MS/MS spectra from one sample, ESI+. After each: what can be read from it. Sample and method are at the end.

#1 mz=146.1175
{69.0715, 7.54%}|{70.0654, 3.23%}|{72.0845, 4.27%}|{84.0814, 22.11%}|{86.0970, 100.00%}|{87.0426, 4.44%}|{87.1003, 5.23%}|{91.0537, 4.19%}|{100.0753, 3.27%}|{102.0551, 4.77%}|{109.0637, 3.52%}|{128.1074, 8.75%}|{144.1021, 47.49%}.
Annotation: Ion formula C7H16NO2+; adduct and structure open. (p = 1.00). It comes off at 0.3 min.
Fragment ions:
- 69.0715: C5H9+
- 84.0814: C5H10N+
- 86.0970: C5H12N+
- 87.0426: C4H7O2+
- 102.0551: C4H8NO2+
- 128.1074: C7H14NO+

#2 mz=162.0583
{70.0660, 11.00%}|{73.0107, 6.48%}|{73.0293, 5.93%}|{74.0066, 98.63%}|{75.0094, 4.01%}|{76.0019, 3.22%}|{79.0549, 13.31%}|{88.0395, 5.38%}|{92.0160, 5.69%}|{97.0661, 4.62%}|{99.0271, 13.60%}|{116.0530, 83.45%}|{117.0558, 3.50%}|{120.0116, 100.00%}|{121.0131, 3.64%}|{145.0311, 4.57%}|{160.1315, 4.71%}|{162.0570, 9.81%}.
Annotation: C6H12NO2S+; most likely C6H11NO2S as [M+H]+. No structure assigned. Class: Carboxylic acids and derivatives. (p = 0.98). It comes off at 0.3 min.
Fragment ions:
- 70.0660: C4H8N+
- 73.0107: C3H5S+
- 73.0293: C3H5O2+
- 74.0066: C2H4NS+
- 79.0549: C6H7+
- 88.0395: C3H6NO2+
- 92.0160: C2H6NOS+
- 97.0661: C6H9O+
- 99.0271: C5H7S+
- 116.0530: C5H10NS+
- 120.0116: C3H6NO2S+
- 145.0311: C6H9O2S+
- 162.0570: precursor
Chance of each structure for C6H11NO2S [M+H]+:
- S-allyl-L-cysteine, C=CCSCC(N)C(=O)O (0.37)
- other (0.63)

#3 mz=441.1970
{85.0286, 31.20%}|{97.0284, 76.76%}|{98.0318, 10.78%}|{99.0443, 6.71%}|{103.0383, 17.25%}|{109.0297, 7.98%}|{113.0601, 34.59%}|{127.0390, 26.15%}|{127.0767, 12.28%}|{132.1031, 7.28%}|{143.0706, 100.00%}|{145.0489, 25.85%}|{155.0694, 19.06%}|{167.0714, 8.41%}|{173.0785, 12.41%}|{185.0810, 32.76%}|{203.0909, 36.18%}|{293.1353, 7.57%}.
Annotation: Ion formula C18H33O12+; adduct and structure open. (p = 0.92). It comes off at 0.4 min.
Fragment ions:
- 85.0286: C4H5O2+
- 97.0284: C5H5O2+
- 99.0443: C5H7O2+
- 103.0383: C4H7O3+
- 109.0297: C6H5O2+
- 113.0601: C6H9O2+
- 127.0390: C6H7O3+
- 127.0767: C7H11O2+
- 143.0706: C7H11O3+
- 145.0489: C6H9O4+
- 155.0694: C8H11O3+
- 167.0714: C9H11O3+
- 185.0810: C9H13O4+
- 203.0909: C9H15O5+
- 293.1353: C16H21O5+

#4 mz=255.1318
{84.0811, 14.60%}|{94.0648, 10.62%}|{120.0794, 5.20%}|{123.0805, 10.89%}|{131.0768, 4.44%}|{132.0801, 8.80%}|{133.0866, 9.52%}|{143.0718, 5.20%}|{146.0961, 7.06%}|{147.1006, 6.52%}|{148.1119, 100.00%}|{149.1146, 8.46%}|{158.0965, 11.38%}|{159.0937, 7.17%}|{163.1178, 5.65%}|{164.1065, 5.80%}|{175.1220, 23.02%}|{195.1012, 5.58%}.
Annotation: Ion formula C12H19N2O4+; adduct and structure open. This ion alone may not settle the call. (p = 0.93). It comes off at 0.8 min.
Fragment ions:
- 84.0811: C5H10N+
- 94.0648: C6H8N+
- 120.0794: C8H10N+
- 132.0801: C9H10N+
- 133.0866: C6H13O3+
- 143.0718: C7H11O3+
- 146.0961: C10H12N+
- 147.1006: C7H15O3+
- 148.1119: C10H14N+
- 158.0965: C11H12N+
- 164.1065: C10H14NO+
- 175.1220: C11H15N2+
- 195.1012: C11H15O3+

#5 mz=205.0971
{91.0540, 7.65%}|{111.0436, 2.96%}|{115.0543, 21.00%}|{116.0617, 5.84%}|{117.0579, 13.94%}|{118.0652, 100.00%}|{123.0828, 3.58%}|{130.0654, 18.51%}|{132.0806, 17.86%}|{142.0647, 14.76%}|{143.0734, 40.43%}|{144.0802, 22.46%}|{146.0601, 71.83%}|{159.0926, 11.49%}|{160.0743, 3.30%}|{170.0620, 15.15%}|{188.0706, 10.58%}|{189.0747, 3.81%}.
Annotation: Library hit: Tryptophan; C11H12N2O2; [M+H]+; NC(Cc1c[nH]c2ccccc12)C(=O)O. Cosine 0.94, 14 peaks. It comes off at 0.9 min.
Fragment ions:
- 91.0540: C7H7+
- 115.0543: C9H7+
- 118.0652: C8H8N+ (*c1c[nH]c2ccccc12)
- 130.0654: C9H8N+ indolylmethyl (quinolinium)
- 132.0806: C9H10N+ (*Cc1c[nH]c2ccccc12)
- 142.0647: C10H8N+
- 144.0802: C10H10N+
- 146.0601: C9H8NO+
- 159.0926: C10H11N2+ tryptophan immonium
- 188.0706: C11H10NO2+

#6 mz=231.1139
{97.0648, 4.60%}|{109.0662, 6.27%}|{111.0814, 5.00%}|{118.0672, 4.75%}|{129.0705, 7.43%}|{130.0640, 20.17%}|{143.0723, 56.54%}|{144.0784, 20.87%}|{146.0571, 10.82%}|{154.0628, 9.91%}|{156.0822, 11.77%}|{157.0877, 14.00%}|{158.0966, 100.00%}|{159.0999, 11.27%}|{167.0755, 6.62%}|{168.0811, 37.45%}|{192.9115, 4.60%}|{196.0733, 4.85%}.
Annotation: C13H14N2O2, seen as [M+H]+. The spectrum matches Tetrahydroharman-3-carboxylic acid, CC1NC(C(=O)O)Cc2c1[nH]c1ccccc21 (MSI level 2). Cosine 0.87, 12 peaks. It comes off at 1.8 min.
Fragment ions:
- 130.0640: C9H8N+ indolylmethyl (quinolinium)
- 156.0822: C11H10N+
- 158.0966: C11H12N+
- 168.0811: C12H10N+
- 196.0733: C13H10NO+

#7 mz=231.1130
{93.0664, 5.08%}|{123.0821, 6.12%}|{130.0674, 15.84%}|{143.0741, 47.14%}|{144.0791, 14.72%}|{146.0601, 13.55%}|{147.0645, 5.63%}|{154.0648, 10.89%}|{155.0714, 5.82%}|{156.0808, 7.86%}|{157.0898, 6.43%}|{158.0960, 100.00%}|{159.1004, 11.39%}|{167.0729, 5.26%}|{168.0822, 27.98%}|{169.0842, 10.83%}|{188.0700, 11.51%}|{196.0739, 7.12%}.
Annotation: [M+H]+ of Tetrahydroharman-3-carboxylic acid (C13H14N2O2); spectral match. CC1NC(C(=O)O)Cc2c1[nH]c1ccccc21. (Harmala alkaloids). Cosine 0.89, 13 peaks. It comes off at 2.6 min.
Fragment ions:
- 146.0601: C9H8NO+
- 154.0648: C11H8N+
- 156.0808: C11H10N+
- 158.0960: C11H12N+
- 168.0822: C12H10N+
- 188.0700: C11H10NO2+
- 196.0739: C13H10NO+

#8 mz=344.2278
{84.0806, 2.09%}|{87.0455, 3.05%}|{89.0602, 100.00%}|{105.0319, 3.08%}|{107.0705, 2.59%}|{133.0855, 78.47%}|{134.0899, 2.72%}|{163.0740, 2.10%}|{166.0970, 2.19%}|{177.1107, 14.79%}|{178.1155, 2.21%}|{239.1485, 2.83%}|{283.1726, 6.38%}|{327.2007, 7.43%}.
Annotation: heptaethylene glycol, OCCOCCOCCOCCOCCOCCOCCO; C14H30O8, [M+NH4]+. No standard was run. Class: Organooxygen compounds. (p = 0.95). It comes off at 3.1 min.
Fragment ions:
- 89.0602: C4H9O2+ (*CCOCCO)
- 133.0855: C6H13O3+ (*CCOCCOCCO)
- 177.1107: C8H17O4+ (*CCOCCOCCOCCO)
- 283.1726: C12H27O7+ (*OCCOCCOCCOCCOCCOCCO)
- 327.2007: C14H31O8+
Chance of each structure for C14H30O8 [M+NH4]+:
- heptaethylene glycol, OCCOCCOCCOCCOCCOCCOCCO (0.95)
- other (0.05)

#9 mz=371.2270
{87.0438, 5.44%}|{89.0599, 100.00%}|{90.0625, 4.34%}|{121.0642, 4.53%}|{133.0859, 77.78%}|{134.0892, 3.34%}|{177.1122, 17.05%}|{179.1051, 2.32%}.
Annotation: Octaethylene glycol, OCCOCCOCCOCCOCCOCCOCCOCCO; C16H34O9, [M+H]+. No standard was run. Class: Organooxygen compounds. (p = 0.92). It comes off at 3.3 min.
Fragment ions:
- 87.0438: C4H7O2+
- 89.0599: C4H9O2+ (*CCOCCO)
- 121.0642: C8H9O+
- 133.0859: C6H13O3+ (*CCOCCOCCO)
- 177.1122: C8H17O4+ (*CCOCCOCCOCCO)
Chance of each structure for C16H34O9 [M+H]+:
- Octaethylene glycol, OCCOCCOCCOCCOCCOCCOCCOCCO (0.92)
- other (0.08)

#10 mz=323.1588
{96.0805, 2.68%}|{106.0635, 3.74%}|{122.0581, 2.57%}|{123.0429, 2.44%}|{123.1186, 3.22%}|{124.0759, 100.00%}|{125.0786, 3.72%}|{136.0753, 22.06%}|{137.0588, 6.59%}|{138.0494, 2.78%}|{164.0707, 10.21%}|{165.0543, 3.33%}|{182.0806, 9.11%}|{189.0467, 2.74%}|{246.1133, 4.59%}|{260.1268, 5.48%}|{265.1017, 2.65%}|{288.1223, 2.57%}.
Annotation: Ion formula C16H23N2O5+; adduct and structure open. (p = 0.98). It comes off at 3.4 min.
Fragment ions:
- 124.0759: C7H10NO+
- 136.0753: C8H10NO+
- 137.0588: C8H9O2+
- 164.0707: C9H10NO2+
- 182.0806: C9H12NO3+
- 246.1133: C14H16NO3+
- 260.1268: C15H18NO3+

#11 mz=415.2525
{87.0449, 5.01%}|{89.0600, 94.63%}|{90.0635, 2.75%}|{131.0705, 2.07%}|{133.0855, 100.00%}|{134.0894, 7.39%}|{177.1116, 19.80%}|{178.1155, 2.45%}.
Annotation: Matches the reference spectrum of Nonaethylene glycol. Formula C18H38O10, ion [M+H]+, structure OCCOCCOCCOCCOCCOCCOCCOCCOCCO. It comes off at 3.5 min.
Fragment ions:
- 87.0449: C4H7O2+
- 89.0600: C4H9O2+ (*CCOCCO)
- 131.0705: C6H11O3+
- 133.0855: C6H13O3+ (*CCOCCOCCO)
- 177.1116: C8H17O4+ (*CCOCCOCCOCCO)

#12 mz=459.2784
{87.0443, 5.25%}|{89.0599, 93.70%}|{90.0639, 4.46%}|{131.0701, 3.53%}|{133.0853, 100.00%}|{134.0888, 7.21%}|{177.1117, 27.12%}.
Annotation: C20H42O11, [M+H]+: decaethylene glycol or an isomer (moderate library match). OCCOCCOCCOCCOCCOCCOCCOCCOCCOCCO. It comes off at 3.6 min.
Fragment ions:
- 87.0443: C4H7O2+
- 89.0599: C4H9O2+
- 131.0701: C6H11O3+
- 133.0853: C6H13O3+
- 177.1117: C8H17O4+

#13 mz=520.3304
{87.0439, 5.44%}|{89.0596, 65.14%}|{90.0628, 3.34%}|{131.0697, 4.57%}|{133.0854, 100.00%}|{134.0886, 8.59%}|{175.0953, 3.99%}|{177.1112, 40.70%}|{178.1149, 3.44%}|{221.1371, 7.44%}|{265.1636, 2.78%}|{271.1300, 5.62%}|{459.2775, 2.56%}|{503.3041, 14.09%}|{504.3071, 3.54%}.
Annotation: [M+NH4]+, C22H46O12, OCCOCCOCCOCCOCCOCCOCCOCCOCCOCCOCCO, undecaethylene glycol [level 2]. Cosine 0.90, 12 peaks. It comes off at 3.7 min.
Fragment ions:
- 87.0439: C4H7O2+
- 89.0596: C4H9O2+ (*CCOCCO)
- 131.0697: C6H11O3+
- 133.0854: C6H13O3+ (*CCOCCOCCO)
- 175.0953: C8H15O4+
- 177.1112: C8H17O4+ (*CCOCCOCCOCCO)
- 221.1371: C10H21O5+ (*CCOCCOCCOCCOCCO)
- 271.1300: C17H19O3+
- 503.3041: C22H47O12+

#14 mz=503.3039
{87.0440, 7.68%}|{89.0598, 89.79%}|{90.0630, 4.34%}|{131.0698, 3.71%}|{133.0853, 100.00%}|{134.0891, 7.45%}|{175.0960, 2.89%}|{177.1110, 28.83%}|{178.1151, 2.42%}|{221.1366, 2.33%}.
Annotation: [M+H]+, C22H46O12, OCCOCCOCCOCCOCCOCCOCCOCCOCCOCCOCCO, undecaethylene glycol [level 2]. (Organooxygen compounds). It comes off at 3.7 min.
Fragment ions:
- 87.0440: C4H7O2+
- 89.0598: C4H9O2+ (*CCOCCO)
- 131.0698: C6H11O3+
- 133.0853: C6H13O3+ (*CCOCCOCCO)
- 175.0960: C8H15O4+
- 177.1110: C8H17O4+ (*CCOCCOCCOCCO)
- 221.1366: C10H21O5+ (*CCOCCOCCOCCOCCO)

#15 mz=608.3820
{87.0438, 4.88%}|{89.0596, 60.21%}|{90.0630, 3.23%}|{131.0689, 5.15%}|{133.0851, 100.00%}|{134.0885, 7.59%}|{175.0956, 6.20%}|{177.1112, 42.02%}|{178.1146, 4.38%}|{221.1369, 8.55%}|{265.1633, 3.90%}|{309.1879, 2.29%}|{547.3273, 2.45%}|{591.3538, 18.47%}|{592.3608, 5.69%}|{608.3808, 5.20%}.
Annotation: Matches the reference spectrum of HO-PEG13-OH. Formula C26H54O14, ion [M+NH4]+, structure C(COCCOCCOCCOCCOCCOCCOCCOCCOCCOCCOCCO)OCCO. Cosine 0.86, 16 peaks. It comes off at 3.9 min.
Fragment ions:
- 87.0438: C4H7O2+
- 89.0596: C4H9O2+ (*CCOCCO)
- 133.0851: C6H13O3+ (*CCOCCOCCO)
- 177.1112: C8H17O4+ (*CCOCCOCCOCCO)
- 221.1369: C10H21O5+ (*CCOCCOCCOCCOCCO)
- 265.1633: C12H25O6+ (*CCOCCOCCOCCOCCOCCO)
- 591.3538: C26H55O14+
- 608.3808: precursor

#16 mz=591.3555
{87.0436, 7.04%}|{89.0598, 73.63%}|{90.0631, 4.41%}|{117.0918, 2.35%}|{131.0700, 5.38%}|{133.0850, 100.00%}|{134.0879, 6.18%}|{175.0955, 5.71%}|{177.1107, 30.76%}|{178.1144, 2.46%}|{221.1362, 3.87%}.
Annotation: HO-PEG13-OH, C26H54O14, [M+H]+, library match (level 2). SMILES OCCOCCOCCOCCOCCOCCOCCOCCOCCOCCOCCOCCOCCO May be an in-source fragment of scan 15. It comes off at 3.9 min.
Fragment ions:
- 87.0436: C4H7O2+
- 89.0598: C4H9O2+ (*CCOCCO)
- 117.0918: C6H13O2+
- 131.0700: C6H11O3+
- 133.0850: C6H13O3+ (*CCOCCOCCO)
- 175.0955: C8H15O4+
- 177.1107: C8H17O4+ (*CCOCCOCCOCCO)
- 221.1362: C10H21O5+ (*CCOCCOCCOCCOCCO)

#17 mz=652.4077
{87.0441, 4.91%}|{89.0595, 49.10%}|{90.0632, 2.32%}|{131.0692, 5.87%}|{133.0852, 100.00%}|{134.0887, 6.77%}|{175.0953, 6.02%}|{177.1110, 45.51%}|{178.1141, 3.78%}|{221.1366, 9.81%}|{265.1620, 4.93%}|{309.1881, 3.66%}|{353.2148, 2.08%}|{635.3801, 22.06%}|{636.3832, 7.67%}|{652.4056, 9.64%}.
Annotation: C28H58O15, [M+NH4]+: HO-PEG14-OH or an isomer (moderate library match). OCCOCCOCCOCCOCCOCCOCCOCCOCCOCCOCCOCCOCCOCCO. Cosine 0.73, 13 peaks. It comes off at 4.0 min.
Fragment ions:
- 87.0441: C4H7O2+
- 89.0595: C4H9O2+
- 131.0692: C6H11O3+
- 133.0852: C6H13O3+
- 175.0953: C8H15O4+
- 177.1110: C8H17O4+
- 221.1366: C10H21O5+
- 652.4056: precursor

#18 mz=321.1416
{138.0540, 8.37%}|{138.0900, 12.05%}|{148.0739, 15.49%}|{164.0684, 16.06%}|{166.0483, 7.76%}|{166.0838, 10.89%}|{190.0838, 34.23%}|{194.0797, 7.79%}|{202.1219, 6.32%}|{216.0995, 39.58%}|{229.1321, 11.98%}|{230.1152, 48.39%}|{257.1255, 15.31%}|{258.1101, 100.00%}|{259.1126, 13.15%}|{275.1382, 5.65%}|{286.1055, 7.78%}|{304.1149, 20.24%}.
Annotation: Ion formula C16H21N2O5+; adduct and structure open. (p = 1.00). It comes off at 4.3 min.
Fragment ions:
- 138.0540: C7H8NO2+
- 138.0900: C8H12NO+
- 148.0739: C9H10NO+
- 166.0483: C8H8NO3+
- 194.0797: C10H12NO3+
- 202.1219: C13H16NO+
- 229.1321: C14H17N2O+
- 258.1101: C15H16NO3+
- 275.1382: C15H19N2O3+
- 286.1055: C16H16NO4+
- 304.1149: C16H18NO5+

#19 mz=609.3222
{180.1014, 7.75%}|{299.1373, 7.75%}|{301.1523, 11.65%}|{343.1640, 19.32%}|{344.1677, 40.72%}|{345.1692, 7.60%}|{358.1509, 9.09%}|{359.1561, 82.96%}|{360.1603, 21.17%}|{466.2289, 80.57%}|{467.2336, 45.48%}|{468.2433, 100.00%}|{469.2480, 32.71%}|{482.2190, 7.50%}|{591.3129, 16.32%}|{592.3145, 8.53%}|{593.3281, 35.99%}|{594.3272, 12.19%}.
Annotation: C33H45N4O7+; most likely C33H44N4O7 as [M+H]+. No structure assigned. Class: Tetrapyrroles and derivatives. (p = 0.97). It comes off at 4.5 min.
Fragment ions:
- 180.1014: C10H14NO2+
- 466.2289: C26H32N3O5+
- 468.2433: C26H34N3O5+
- 482.2190: C27H32NO7+
- 591.3129: C33H43N4O6+

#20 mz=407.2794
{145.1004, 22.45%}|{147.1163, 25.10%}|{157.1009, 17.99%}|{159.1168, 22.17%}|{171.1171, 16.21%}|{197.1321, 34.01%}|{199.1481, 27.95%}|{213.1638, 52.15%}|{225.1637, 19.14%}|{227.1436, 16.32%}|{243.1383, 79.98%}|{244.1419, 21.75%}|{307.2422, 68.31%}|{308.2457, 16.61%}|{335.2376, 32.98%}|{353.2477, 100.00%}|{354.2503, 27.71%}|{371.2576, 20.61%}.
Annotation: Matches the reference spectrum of 3-alpha-7-beta-12-keto. Formula C24H38O5, ion [M+H]+, structure CC(CCC(=O)O)C1CCC2C3C(O)CC4CC(O)CCC4(C)C3CC(=O)C12C. It comes off at 5.4 min.
Fragment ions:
- 145.1004: C11H13+
- 147.1163: C11H15+
- 157.1009: C12H13+
- 159.1168: C12H15+
- 171.1171: C13H15+
- 197.1321: C15H17+
- 199.1481: C15H19+
- 213.1638: C16H21+
- 307.2422: C23H31+
- 335.2376: C24H31O+
- 353.2477: C24H33O2+
- 371.2576: C24H35O3+

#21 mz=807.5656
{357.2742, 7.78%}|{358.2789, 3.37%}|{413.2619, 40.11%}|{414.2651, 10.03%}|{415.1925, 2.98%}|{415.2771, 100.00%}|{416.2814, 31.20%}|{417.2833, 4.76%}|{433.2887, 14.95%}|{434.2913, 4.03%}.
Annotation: Ion formula C48H80NaO8+; adduct and structure open. (p = 1.00). It comes off at 6.5 min.
Fragment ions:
- 413.2619: C24H38NaO4+
- 415.2771: C24H40NaO4+

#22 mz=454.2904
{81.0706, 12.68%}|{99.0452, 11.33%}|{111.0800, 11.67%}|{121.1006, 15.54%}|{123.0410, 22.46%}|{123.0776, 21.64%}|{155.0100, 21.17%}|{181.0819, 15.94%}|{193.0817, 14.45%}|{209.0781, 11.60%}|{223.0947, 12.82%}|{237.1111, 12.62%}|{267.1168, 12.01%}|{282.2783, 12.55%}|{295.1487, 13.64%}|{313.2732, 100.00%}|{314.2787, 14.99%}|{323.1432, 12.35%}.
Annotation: LPE 16:0, C21H44NO7P, [M+H]+; lysophosphatidylethanolamine by its class-specific fragments. It comes off at 6.9 min.
Fragment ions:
- 81.0706: C6H9+
- 99.0452: C5H7O2+
- 111.0800: C7H11O+
- 121.1006: C9H13+
- 155.0100: C3H8O5P+
- 209.0781: C11H13O4+
- 223.0947: C12H15O4+
- 237.1111: C13H17O4+
- 282.2783: C18H36NO+
- 313.2732: C19H37O3+

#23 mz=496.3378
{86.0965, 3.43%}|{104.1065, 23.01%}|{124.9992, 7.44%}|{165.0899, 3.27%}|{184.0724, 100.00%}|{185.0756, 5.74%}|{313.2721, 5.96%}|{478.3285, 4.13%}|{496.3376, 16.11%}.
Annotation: Fragments are those of a lysophosphatidylcholine. Mass fits LPC 16:0, C24H50NO7P, as [M+H]+. It comes off at 7.0 min.
Fragment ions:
- 104.1065: C5H14NO+
- 124.9992: C2H6O4P+
- 184.0724: C5H15NO4P+
- 313.2721: C19H37O3+
- 478.3285: C24H49NO6P+
- 496.3376: precursor

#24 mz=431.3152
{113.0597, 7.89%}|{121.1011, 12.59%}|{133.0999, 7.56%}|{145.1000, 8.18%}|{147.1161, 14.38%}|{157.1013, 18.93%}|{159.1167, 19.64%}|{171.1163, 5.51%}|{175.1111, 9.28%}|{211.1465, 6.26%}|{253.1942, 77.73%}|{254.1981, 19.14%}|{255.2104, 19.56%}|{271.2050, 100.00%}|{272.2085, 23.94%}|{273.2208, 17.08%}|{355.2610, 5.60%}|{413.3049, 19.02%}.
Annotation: Level 3: related to the [M+H]+ ion of diosgenin, CC1CCC2(OC1)OC1CC3C4CC=C5CC(O)CCC5(C)C4CCC3(C)C1C2C, with +O (+15.9949 Da). So [M+H]+ of C27H42O4. Likely change: an extra oxygen (hydroxylated or oxidized form). The scaffold is a hypothesis. It comes off at 7.2 min.
Fragment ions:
- 121.1011: C9H13+
- 133.0999: C10H13+
- 145.1000: C11H13+
- 147.1161: C11H15+
- 157.1013: C12H13+
- 159.1167: C12H15+
- 171.1163: C13H15+
- 175.1111: C12H15O+
- 211.1465: C16H19+
- 253.1942: C19H25+
- 271.2050: C19H27O+

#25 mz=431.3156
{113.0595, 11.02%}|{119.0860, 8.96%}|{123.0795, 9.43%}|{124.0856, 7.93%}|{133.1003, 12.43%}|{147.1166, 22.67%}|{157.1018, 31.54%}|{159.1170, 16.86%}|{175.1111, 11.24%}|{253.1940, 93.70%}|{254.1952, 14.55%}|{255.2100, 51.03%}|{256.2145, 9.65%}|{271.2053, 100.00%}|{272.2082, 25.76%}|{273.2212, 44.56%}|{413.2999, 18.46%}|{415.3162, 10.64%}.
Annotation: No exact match. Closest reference: diosgenin, CC1CCC2(OC1)OC1CC3C4CC=C5CC(O)CCC5(C)C4CCC3(C)C1C2C ([M+H]+ 415.3207), shifted by +15.9949 (+O). Ion C27H43O4+, neutral C27H42O4. The formula is firmer than the structure. It comes off at 7.2 min.
Fragment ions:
- 119.0860: C9H11+
- 133.1003: C10H13+
- 147.1166: C11H15+
- 157.1018: C12H13+
- 159.1170: C12H15+
- 175.1111: C12H15O+
- 253.1940: C19H25+
- 271.2053: C19H27O+

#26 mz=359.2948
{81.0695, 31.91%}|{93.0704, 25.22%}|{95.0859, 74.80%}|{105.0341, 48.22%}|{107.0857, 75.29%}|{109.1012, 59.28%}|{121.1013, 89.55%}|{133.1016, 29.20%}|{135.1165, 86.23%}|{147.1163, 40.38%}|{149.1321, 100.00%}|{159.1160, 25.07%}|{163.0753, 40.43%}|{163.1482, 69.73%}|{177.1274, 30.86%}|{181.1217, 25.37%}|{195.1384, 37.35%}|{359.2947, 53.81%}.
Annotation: Ion formula C24H39O2+; adduct and structure open. Class: Steroids and steroid derivatives. (p = 1.00). It comes off at 7.4 min.
Fragment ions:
- 81.0695: C6H9+
- 93.0704: C7H9+
- 95.0859: C7H11+
- 105.0341: C7H5O+
- 107.0857: C8H11+
- 109.1012: C8H13+
- 121.1013: C9H13+
- 133.1016: C10H13+
- 135.1165: C10H15+
- 147.1163: C11H15+
- 149.1321: C11H17+
- 159.1160: C12H15+
- 163.0753: C10H11O2+
- 163.1482: C12H19+
- 177.1274: C12H17O+
- 181.1217: C11H17O2+
- 195.1384: C12H19O2+
- 359.2947: precursor

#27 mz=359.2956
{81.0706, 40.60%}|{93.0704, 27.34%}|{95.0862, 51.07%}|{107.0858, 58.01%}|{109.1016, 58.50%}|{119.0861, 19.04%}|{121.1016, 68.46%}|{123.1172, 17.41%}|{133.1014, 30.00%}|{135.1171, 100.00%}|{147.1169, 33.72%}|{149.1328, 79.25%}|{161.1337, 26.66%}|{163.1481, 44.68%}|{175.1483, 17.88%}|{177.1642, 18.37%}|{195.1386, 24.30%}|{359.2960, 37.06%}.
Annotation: Ion formula C24H39O2+; adduct and structure open. Class: Steroids and steroid derivatives. (p = 1.00). It comes off at 7.4 min.
Fragment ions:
- 81.0706: C6H9+
- 93.0704: C7H9+
- 95.0862: C7H11+
- 107.0858: C8H11+
- 109.1016: C8H13+
- 119.0861: C9H11+
- 121.1016: C9H13+
- 123.1172: C9H15+
- 133.1014: C10H13+
- 135.1171: C10H15+
- 147.1169: C11H15+
- 149.1328: C11H17+
- 161.1337: C12H17+
- 163.1481: C12H19+
- 175.1483: C13H19+
- 177.1642: C13H21+
- 195.1386: C12H19O2+
- 359.2960: precursor

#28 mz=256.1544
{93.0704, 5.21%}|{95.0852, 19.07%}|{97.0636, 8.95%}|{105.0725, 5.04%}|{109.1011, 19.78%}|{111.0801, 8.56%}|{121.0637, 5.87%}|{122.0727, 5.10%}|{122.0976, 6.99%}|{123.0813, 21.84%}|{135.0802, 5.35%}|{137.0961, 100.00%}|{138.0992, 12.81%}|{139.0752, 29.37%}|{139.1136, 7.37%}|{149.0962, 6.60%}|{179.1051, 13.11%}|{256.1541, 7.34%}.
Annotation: Ion formula C13H22NO4+; adduct and structure open. (p = 0.97). It comes off at 11.1 min.
Fragment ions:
- 93.0704: C7H9+
- 95.0852: C7H11+
- 97.0636: C6H9O+
- 109.1011: C8H13+
- 111.0801: C7H11O+
- 121.0637: C8H9O+
- 122.0976: C8H12N+
- 135.0802: C9H11O+
- 137.0961: C9H13O+
- 139.0752: C8H11O2+
- 149.0962: C10H13O+
- 179.1051: C11H15O2+
- 256.1541: precursor

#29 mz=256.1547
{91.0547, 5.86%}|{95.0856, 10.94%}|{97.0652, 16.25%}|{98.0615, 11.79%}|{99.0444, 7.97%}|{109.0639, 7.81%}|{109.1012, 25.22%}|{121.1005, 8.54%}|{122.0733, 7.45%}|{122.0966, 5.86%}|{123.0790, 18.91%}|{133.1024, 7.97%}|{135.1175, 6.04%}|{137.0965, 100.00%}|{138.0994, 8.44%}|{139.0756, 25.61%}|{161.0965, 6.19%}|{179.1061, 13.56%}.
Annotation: Ion formula C13H22NO4+; adduct and structure open. (p = 0.97). It comes off at 11.2 min.
Fragment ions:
- 91.0547: C7H7+
- 95.0856: C7H11+
- 97.0652: C6H9O+
- 98.0615: C5H8NO+
- 99.0444: C5H7O2+
- 109.0639: C7H9O+
- 109.1012: C8H13+
- 121.1005: C9H13+
- 122.0966: C8H12N+
- 133.1024: C10H13+
- 135.1175: C10H15+
- 137.0965: C9H13O+
- 139.0756: C8H11O2+
- 161.0965: C11H13O+
- 179.1061: C11H15O2+

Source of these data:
Sample origin: Homo sapiens
Instrument: maXis
Extract: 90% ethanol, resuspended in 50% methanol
Material: feces (swab extract)
Method: C18 RP-UHPLC, positive ESI, Bruker maXis Impact HD
Study: feeding study
Keywords: human, fecal, swab wash test
